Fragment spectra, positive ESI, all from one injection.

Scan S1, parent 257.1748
81.0701 47 (C6H9+)
91.0543 92 (C7H7+)
93.0700 110 (C7H9+)
105.0699 120 (C8H9+)
107.0856 41 (C8H11+)
109.0649 85 (C7H9O+)
119.0856 52 (C9H11+)
131.0856 72
133.1013 733
147.1169 694 (C11H15+)
151.0760 51
151.1119 1000 (C10H15O+)
165.1275 63 (C11H17O+ loss of C3H8O3)
169.0861 132 (C9H13O3+ loss of C5H12O)
175.1119 182 (C12H15O+ loss of C2H10O3)
193.1225 139 (C12H17O2+ loss of C2H8O2)
207.1382 306 (C13H19O2+ loss of CH6O2)
225.1487 509 (C13H21O3+ loss of CH4O)
Result: C14H25O4+; most likely C14H24O4 as [M+H]+. No structure assigned. Class: Fatty Acyls. RT 8.0 min.

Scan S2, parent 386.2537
95.0856 394 (C7H11+)
97.0649 889 (C6H9O+)
99.0442 407 (C5H7O2+)
107.0855 426 (C8H11+)
109.0651 340 (C7H9O+)
109.1014 518 (C8H13+)
111.0808 409 (C7H11O+)
113.0599 486 (C6H9O2+)
115.0754 638 (C6H11O2+)
121.1013 408
123.0805 1000
125.0961 285 (C8H13O+)
137.0963 470 (C9H13O+)
139.0754 781 (C8H11O2+)
153.0912 540 (C9H13O2+)
155.1066 329 (C9H15O2+)
169.0858 319 (C9H13O3+)
179.1068 339 (C11H15O2+)
197.1174 332 (C11H17O3+)
277.1805 413 (C17H25O3+)
337.1665 329
351.2168 389 (C20H31O5+ loss of H2O + NH3)
Result: C20H36NO6+; most likely C20H32O6 as [M+NH4]+. No structure assigned. RT 8.0 min.

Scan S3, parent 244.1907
81.0701 74 (C6H9+)
83.0857 73 (C6H11+)
93.0700 68 (C7H9+)
99.0805 65 (C6H11O+)
107.0855 55 (C8H11+)
121.1011 43
149.1327 284 (C11H17+ loss of C2H9NO3)
159.1170 54 (C12H15+ loss of CH11NO3)
166.1592 216 (C11H20N+ loss of C2H6O3)
167.1432 143 (C11H19O+ loss of C2H7NO2)
177.1275 41 (C12H17O+ loss of CH9NO2)
184.1698 46 (C11H22NO+ loss of C2H4O2)
194.1540 117 (C12H20NO+ loss of CH6O2)
212.1647 1000 (C12H22NO2+ loss of CH4O)
Result: C13H26NO3+; most likely C13H25NO3 as [M+H]+. No structure assigned. Class: Fatty Acyls. RT 8.1 min.

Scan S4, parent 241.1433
93.0701 172 (C7H9+)
101.0597 116 (C5H9O2+)
105.0701 101 (C8H9+)
107.0856 214 (C8H11+)
109.0649 429 (C7H9O+)
119.0857 110 (C9H11+)
121.1013 362
123.0806 564
131.0857 340
135.1168 166 (C10H15+)
141.0911 171 (C8H13O2+)
145.1014 390 (C11H13+ loss of C2H8O4)
149.0963 1000 (C10H13O+ loss of C3H8O3)
163.1120 396 (C11H15O+ loss of C2H6O3)
167.1069 447 (C10H15O2+ loss of C3H6O2)
173.0962 142 (C12H13O+ loss of CH8O3)
181.1229 102 (C11H17O2+ loss of C2H4O2)
183.1018 281 (C10H15O3+ loss of C3H6O)
191.1069 423 (C12H15O2+ loss of CH6O2)
205.1229 136 (C13H17O2+ loss of 2 H2O)
209.1177 159 (C12H17O3+ loss of CH4O)
223.1333 194 (C13H19O3+ loss of H2O)
Result: C13H21O4+; most likely C13H20O4 as [M+H]+. No structure assigned. RT 8.1 min.

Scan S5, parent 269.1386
91.0542 82 (C7H7+)
105.0699 69 (C8H9+)
107.0855 58 (C8H11+)
117.0700 303 (C9H9+)
119.0857 270 (C9H11+)
121.1013 71
131.0856 1000
133.1013 57
135.0805 89 (C9H11O+)
145.0649 293 (C10H9O+)
149.0963 180 (C10H13O+)
159.0806 672 (C11H11O+)
163.0755 86 (C10H11O2+)
163.1119 61 (C11H15O+)
177.0912 430 (C11H13O2+ loss of C3H8O3)
187.0755 227 (C12H11O2+ loss of C2H10O3)
191.1068 796 (C12H15O2+ loss of C2H6O3)
195.1018 157 (C11H15O3+ loss of C3H6O2)
205.0862 153 (C12H13O3+ loss of C2H8O2)
209.1173 276 (C12H17O3+ loss of C2H4O2)
219.1018 185 (C13H15O3+ loss of CH6O2)
237.1123 99 (C13H17O4+ loss of CH4O)
Result: The ion is C14H21O5+. RT 7.9 min.

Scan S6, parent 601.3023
108.0809 164 (C7H10N+)
134.0602 95 (C8H8NO+)
136.0758 54 (C8H10NO+)
146.0602 769 (C9H8NO+)
150.0915 127 (C9H12NO+)
164.0708 414 (C9H10NO2+)
196.0970 469 (C10H14NO3+)
255.1496 232 (C16H19N2O+)
283.1444 1000 (C17H19N2O2+)
319.1660 45 (C17H23N2O4+)
452.2186 137 (C25H30N3O5+)
Result: The ion is C34H41N4O6+. Class: Tetrapyrroles and derivatives. RT 8.0 min.

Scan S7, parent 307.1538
95.0856 78 (C7H11+)
97.0649 81 (C6H9O+)
107.0856 95 (C8H11+)
109.0649 125 (C7H9O+)
109.1013 77 (C8H13+)
113.0235 97 (C5H5O3+)
119.0858 126 (C9H11+)
121.1012 218
123.0805 183
133.1011 96
137.0963 89 (C9H13O+)
145.1013 127 (C11H13+)
159.1171 128 (C12H15+)
163.1123 87 (C11H15O+)
185.1328 122 (C14H17+)
187.1121 121 (C13H15O+)
201.1277 80 (C14H17O+)
205.1224 227 (C13H17O2+)
229.1225 135 (C15H17O2+ loss of C2H6O3)
247.1332 1000 (C15H19O3+ loss of C2H4O2)
289.1796 108
307.1536 543 (C17H23O5+ (precursor))
Result: The ion is C17H23O5+. RT 8.2 min.

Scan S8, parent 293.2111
107.0857 155 (C8H11+)
109.1013 89 (C8H13+)
119.0856 76 (C9H11+)
121.1013 87
123.0806 116
133.1013 74
135.0807 68 (C9H11O+)
135.1168 75 (C10H15+)
147.1171 66 (C11H15+)
149.0964 114 (C10H13O+)
151.1119 76 (C10H15O+)
155.0856 99 (C12H11+)
163.1119 132 (C11H15O+)
173.0964 72
183.0806 73
215.1432 62 (C15H19O+ loss of C3H10O2)
233.1173 118
247.2059 204 (C17H27O+ loss of CH2O2)
257.1541 67
261.1125 271
275.2008 1000 (C18H27O2+ loss of H2O)
293.2111 130 (C18H29O3+ (precursor))
Result: The ion is C18H29O3+. RT 8.0 min.

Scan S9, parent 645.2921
108.0809 241 (C7H10N+)
136.0759 122 (C8H10NO+)
146.0602 223 (C9H8NO+)
150.0915 298 (C9H12NO+)
160.0392 69 (C9H6NO2+)
164.0708 661 (C9H10NO2+)
172.0394 124 (C10H6NO2+)
182.0814 353 (C9H12NO3+)
196.0971 153 (C10H14NO3+)
204.0658 1000 (C11H10NO3+)
255.1493 73 (C16H19N2O+)
269.1287 176 (C16H17N2O2+)
281.1283 89 (C17H17N2O2+)
283.1442 390 (C17H19N2O2+)
287.1384 60 (C16H19N2O3+)
299.1393 104 (C17H19N2O3+)
309.1237 460 (C18H17N2O3+)
327.1340 97 (C18H19N2O4+)
341.1502 126 (C19H21N2O4+)
464.1812 84 (C25H26N3O6+)
492.2162 62
496.2087 71 (C26H30N3O7+)
Result: C35H41N4O8+; most likely C35H40N4O8 as [M+H]+. No structure assigned. Class: Tetrapyrroles and derivatives. RT 7.8 min.
Possible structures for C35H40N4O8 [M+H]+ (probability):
  0.13 CCc1c(Cc2[nH]c3c(c2C)C(=O)C(C(=O)OC)C3c2[nH]c(CC3NC(=O)C(C4CO4)=C3C)c(C)c2CCC(=O)O)[nH]c(C=O)c1C (in silico)
  0.09 C=CC1=C(C)C(Cc2[nH]c(C3c4[nH]c(Cc5[nH]c(C=O)c(C)c5CCO)c(C)c4C(=O)C3C(=O)OC)c(CCC(=O)O)c2C)NC1=O
  0.78 not listed

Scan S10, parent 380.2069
79.0545 91 (C6H7+)
93.0700 163 (C7H9+)
95.0492 98 (C6H7O+)
105.0700 102 (C8H9+)
107.0492 109 (C7H7O+)
107.0857 128 (C8H11+)
109.0650 103 (C7H9O+)
131.0854 97
133.1013 292
135.0442 222 (C8H7O2+)
137.0599 89 (C8H9O2+)
147.1171 105 (C11H15+)
151.1120 820 (C10H15O+)
153.0548 288 (C8H9O3+)
175.1119 232 (C12H15O+)
177.0547 256 (C10H9O3+)
193.1225 643 (C12H17O2+)
211.1327 272 (C12H19O3+)
261.1488 701 (C16H21O3+)
303.1594 1000 (C18H23O4+ loss of C2H7NO2)
345.1697 144 (C20H25O5+ loss of H2O + NH3)
363.1803 159 (C20H27O6+ loss of NH3)
Result: C20H30NO6+; most likely C20H26O6 as [M+NH4]+. No structure assigned. RT 8.2 min.

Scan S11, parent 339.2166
95.0856 60 (C7H11+)
119.0857 41 (C9H11+)
121.1013 247
123.0805 1000
163.1120 48 (C11H15O+)
183.1018 231 (C10H15O3+)
281.1750 89 (C16H25O4+ loss of C3H6O)
339.2148 44 (C19H31O5+ (precursor))
Result: The ion is C19H31O5+. RT 8.0 min.

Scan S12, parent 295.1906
81.0701 338 (C6H9+)
93.0700 350 (C7H9+)
95.0857 534 (C7H11+)
97.0648 326 (C6H9O+)
105.0701 313 (C8H9+)
107.0856 353 (C8H11+)
109.0650 348 (C7H9O+)
109.1014 567 (C8H13+)
115.0390 418 (C5H7O3+)
119.0858 471 (C9H11+)
121.1014 484
123.0805 725
133.1015 306
137.0963 714 (C9H13O+)
139.0755 359 (C8H11O2+)
147.0806 295 (C10H11O+)
149.0963 1000 (C10H13O+)
157.1014 362 (C12H13+)
161.0965 336 (C11H13O+)
217.1588 347 (C15H21O+ loss of C2H6O3)
259.1696 442 (C17H23O2+ loss of 2 H2O)
277.1793 372 (C17H25O3+ loss of H2O)
Result: C17H27O4+; most likely C17H26O4 as [M+H]+. No structure assigned. RT 8.1 min.

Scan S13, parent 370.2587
79.0545 316 (C6H7+)
81.0701 386 (C6H9+)
87.0442 587 (C4H7O2+)
91.0543 497 (C7H7+)
93.0700 356 (C7H9+)
95.0856 342 (C7H11+)
97.0649 421 (C6H9O+)
99.0442 1000 (C5H7O2+)
105.0701 446 (C8H9+)
107.0856 297 (C8H11+)
117.0700 471 (C9H9+)
119.0856 386 (C9H11+)
121.1013 269
123.0805 330
125.0599 284 (C7H9O2+)
129.0699 427 (C10H9+)
131.0856 630
133.1012 439
143.0856 282 (C11H11+)
145.1014 427 (C11H13+)
159.1171 295 (C12H15+)
187.1482 410 (C14H19+)
Result: C20H36NO5+; most likely C20H32O5 as [M+NH4]+. No structure assigned. RT 8.1 min.

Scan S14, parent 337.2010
97.0285 228 (C5H5O2+)
109.0650 45 (C7H9O+)
123.0806 88
125.0598 91 (C7H9O2+)
129.0547 39 (C6H9O3+)
137.0962 38 (C9H13O+)
139.0754 37 (C8H11O2+)
151.0755 317 (C9H11O2+)
157.0860 34 (C8H13O3+)
161.0961 34 (C11H13O+)
175.1120 57 (C12H15O+)
179.0703 34 (C10H11O3+)
189.1276 94 (C13H17O+)
207.1382 161 (C13H19O2+)
217.1229 43 (C14H17O2+)
235.1331 813 (C14H19O3+)
305.1746 88 (C18H25O4+ loss of CH4O)
319.1906 37 (C19H27O4+ loss of H2O)
337.2010 1000 (C19H29O5+ (precursor))
Result: The ion is C19H29O5+. RT 7.8 min.

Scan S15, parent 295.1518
81.0701 40 (C6H9+)
93.0700 42 (C7H9+)
95.0856 73 (C7H11+)
107.0856 38 (C8H11+)
109.0649 44 (C7H9O+)
109.1013 98 (C8H13+)
119.0856 52 (C9H11+)
121.0650 36 (C8H9O+)
121.1013 71
123.0805 110
133.1013 35
137.0963 122 (C9H13O+)
149.0963 203 (C10H13O+)
157.1012 42 (C12H13+)
159.1171 39 (C12H15+)
161.0963 38 (C11H13O+)
199.1482 67
217.1589 41
245.1540 85
259.1695 80
277.1810 71
295.1518 1000 (C14H24NaO5+ (precursor))
Result: C14H24NaO5+; most likely C14H24O5 as [M+Na]+. No structure assigned. This ion alone may not settle the call. RT 8.2 min.

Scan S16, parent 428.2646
91.0544 454 (C7H7+)
93.0700 328 (C7H9+)
95.0856 675 (C7H11+)
97.0649 749 (C6H9O+)
109.0649 306 (C7H9O+)
109.1011 359 (C8H13+)
119.0856 335 (C9H11+)
121.1012 419
123.0805 800
131.0856 305
133.1013 534
137.0963 596 (C9H13O+)
139.0756 562 (C8H11O2+)
147.1171 293 (C11H15+)
149.0965 349 (C10H13O+)
151.1120 1000 (C10H15O+)
155.1066 377 (C9H15O2+)
165.0913 408 (C10H13O2+)
183.1017 345 (C10H15O3+)
193.1225 618 (C12H17O2+)
211.1325 376 (C12H19O3+)
267.1596 296 (C15H23O4+)
Result: The ion is C22H38NO7+. RT 8.1 min.

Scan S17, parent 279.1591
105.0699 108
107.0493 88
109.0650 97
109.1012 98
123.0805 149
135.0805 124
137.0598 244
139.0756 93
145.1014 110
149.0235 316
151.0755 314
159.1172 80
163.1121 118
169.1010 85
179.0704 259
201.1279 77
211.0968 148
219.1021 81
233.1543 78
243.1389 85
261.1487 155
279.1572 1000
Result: No confident match or formula. RT 7.9 min.

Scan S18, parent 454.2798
93.0700 77 (C7H9+)
105.0700 75 (C8H9+)
107.0856 121 (C8H11+)
109.0652 60 (C7H9O+)
119.0855 71 (C9H11+)
121.0650 68 (C8H9O+)
121.1014 107
123.0806 60
131.0857 375
133.1013 70
135.0806 107 (C9H11O+)
145.1014 117 (C11H13+)
149.0963 734 (C10H13O+)
151.1121 100 (C10H15O+)
163.1120 166 (C11H15O+)
167.1069 665 (C10H15O2+)
181.1227 80 (C11H17O2+)
191.1069 348 (C12H15O2+)
209.1174 1000 (C12H17O3+)
227.1279 158 (C12H19O4+)
359.2226 90 (C22H31O4+ loss of C2H9NO3)
419.2472 85
Result: C24H40NO7+; most likely C24H36O7 as [M+NH4]+. No structure assigned. RT 8.2 min.

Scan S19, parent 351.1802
93.0701 66 (C7H9+)
95.0493 88 (C6H7O+)
97.0650 59 (C6H9O+)
107.0855 119 (C8H11+)
109.0650 66 (C7H9O+)
111.0806 132 (C7H11O+)
123.0805 90
127.0755 117 (C7H11O2+)
131.0858 59
135.0806 562 (C9H11O+)
137.0600 96 (C8H9O2+)
139.0756 50 (C8H11O2+)
145.1016 50 (C11H13+)
153.0912 127 (C9H13O2+)
159.0807 252 (C11H11O+)
161.0962 61 (C11H13O+)
163.0756 258 (C10H11O2+)
181.0864 87 (C10H13O3+)
197.0810 1000 (C10H13O4+)
315.1599 105 (C19H23O4+ loss of 2 H2O)
333.1697 73 (C19H25O5+ loss of H2O)
351.1784 90 (C19H27O6+ (precursor))
Result: The ion is C19H27O6+. RT 8.1 min.

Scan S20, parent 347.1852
81.0700 131 (C6H9+)
91.0544 162 (C7H7+)
93.0701 172 (C7H9+)
99.0806 220 (C6H11O+)
105.0699 196 (C8H9+)
109.0651 155 (C7H9O+)
119.0855 168 (C9H11+)
121.1011 154
123.0805 223
129.0698 127 (C10H9+)
131.0858 165
133.0648 139 (C9H9O+)
135.0807 137 (C9H11O+)
137.0963 160 (C9H13O+)
147.0805 272 (C10H11O+)
149.0961 130 (C10H13O+)
151.0756 131 (C9H11O2+)
159.0804 125 (C11H11O+)
175.0756 506 (C11H11O2+)
273.1119 149 (C16H17O4+ loss of C4H10O)
329.1742 142 (C20H25O4+ loss of H2O)
347.1841 1000 (C20H27O5+ (precursor))
Result: The ion is C20H27O5+. RT 7.8 min.

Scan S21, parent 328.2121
83.0857 66 (C6H11+)
85.0287 97 (C4H5O2+)
97.0649 104 (C6H9O+)
107.0856 227 (C8H11+)
113.0600 76 (C6H9O2+)
121.1015 75
123.0806 105
125.0962 574 (C8H13O+)
139.0755 144 (C8H11O2+)
139.1120 71 (C9H15O+)
141.0549 124 (C7H9O3+)
145.1013 86 (C11H13+)
149.0600 138 (C9H9O2+)
181.1227 228 (C11H17O2+)
187.1124 76
205.1226 379
223.1332 1000 (C13H19O3+)
233.1534 65 (C15H21O2+ loss of C2H9NO3)
247.1323 61 (C15H19O3+ loss of C2H11NO2)
279.1590 88 (C16H23O4+ loss of CH7NO)
283.1542 349 (C15H23O5+ loss of C2H7N)
293.1748 91 (C17H25O4+ loss of H2O + NH3)
Result: The ion is C17H30NO5+. RT 7.9 min.

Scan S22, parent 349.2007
91.0544 118 (C7H7+)
93.0700 234 (C7H9+)
95.0491 95 (C6H7O+)
95.0856 93 (C7H11+)
97.0649 102 (C6H9O+)
105.0700 104 (C8H9+)
107.0856 144 (C8H11+)
109.0650 161 (C7H9O+)
119.0856 134 (C9H11+)
121.0649 487 (C8H9O+)
121.1012 116
123.0804 166
133.1013 161
137.0598 132 (C8H9O2+)
139.0756 377 (C8H11O2+)
149.0964 116 (C10H13O+)
151.0755 101 (C9H11O2+)
151.1120 323 (C10H15O+)
175.1121 89 (C12H15O+)
193.1224 237 (C12H17O2+)
331.1896 218
349.1995 1000 (C20H29O5+ (precursor))
Result: The ion is C20H29O5+. RT 8.1 min.

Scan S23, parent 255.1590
79.0545 170 (C6H7+)
93.0700 261 (C7H9+)
105.0700 132 (C8H9+)
107.0492 106 (C7H7O+)
107.0856 249 (C8H11+)
119.0856 119 (C9H11+)
121.0649 196 (C8H9O+)
121.1012 448
131.0856 784
135.0806 102 (C9H11O+)
135.1169 395 (C10H15+)
145.1013 837 (C11H13+)
147.0806 95
149.0599 271
149.0962 1000 (C10H13O+)
163.1119 927 (C11H15O+ loss of C3H8O3)
173.0963 151 (C12H13O+ loss of C2H10O3)
181.0861 115 (C10H13O3+ loss of C4H10O)
191.1068 760 (C12H15O2+ loss of C2H8O2)
195.1382 108 (C12H19O2+ loss of C2H4O2)
205.1225 388 (C13H17O2+ loss of CH6O2)
223.1331 552 (C13H19O3+ loss of CH4O)
Result: C14H23O4+; most likely C14H22O4 as [M+H]+. No structure assigned. Class: Fatty Acyls. RT 8.1 min.

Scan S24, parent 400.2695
79.0544 364 (C6H7+)
81.0702 351 (C6H9+)
93.0700 647 (C7H9+)
95.0857 380 (C7H11+)
97.0650 347 (C6H9O+)
105.0700 388 (C8H9+)
107.0857 331 (C8H11+)
109.1013 415 (C8H13+)
117.0701 324 (C9H9+)
119.0857 452 (C9H11+)
121.0649 347 (C8H9O+)
121.1013 771
123.0805 936
131.0856 561
133.1013 382
139.0755 1000 (C8H11O2+)
145.1015 344 (C11H13+)
149.0963 738 (C10H13O+)
153.0912 463 (C9H13O2+)
167.1069 750 (C10H15O2+)
181.0861 813 (C10H13O3+)
197.1172 350 (C11H17O3+)
Result: The ion is C21H38NO6+. RT 8.1 min.

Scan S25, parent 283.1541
83.0493 43 (C5H7O+)
83.0857 180 (C6H11+)
85.0286 210 (C4H5O2+)
95.0856 40 (C7H11+)
97.0649 47 (C6H9O+)
107.0856 526 (C8H11+)
121.1012 66
123.0806 50
125.0962 1000 (C8H13O+)
139.0754 150 (C8H11O2+)
139.1118 100 (C9H15O+)
141.0547 245 (C7H9O3+)
145.1012 148 (C11H13+)
149.0599 290 (C9H9O2+)
165.0912 106 (C10H13O2+)
181.1225 443 (C11H17O2+)
187.1119 102 (C13H15O+ loss of C2H8O4)
205.1225 252 (C13H17O2+ loss of C2H6O3)
223.1331 779 (C13H19O3+ loss of C2H4O2)
Result: The ion is C15H23O5+. Possibly an in-source product of S21. RT 7.8 min.

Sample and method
Source: Pseudo-nitzschia cuspidata
Mass spectrometer: Q Exactive
Treatment: jasmonic acid
Method: Q Exactive
Study: 220420 PcuspJA EnvMetabOrbi
Tags: Ocean
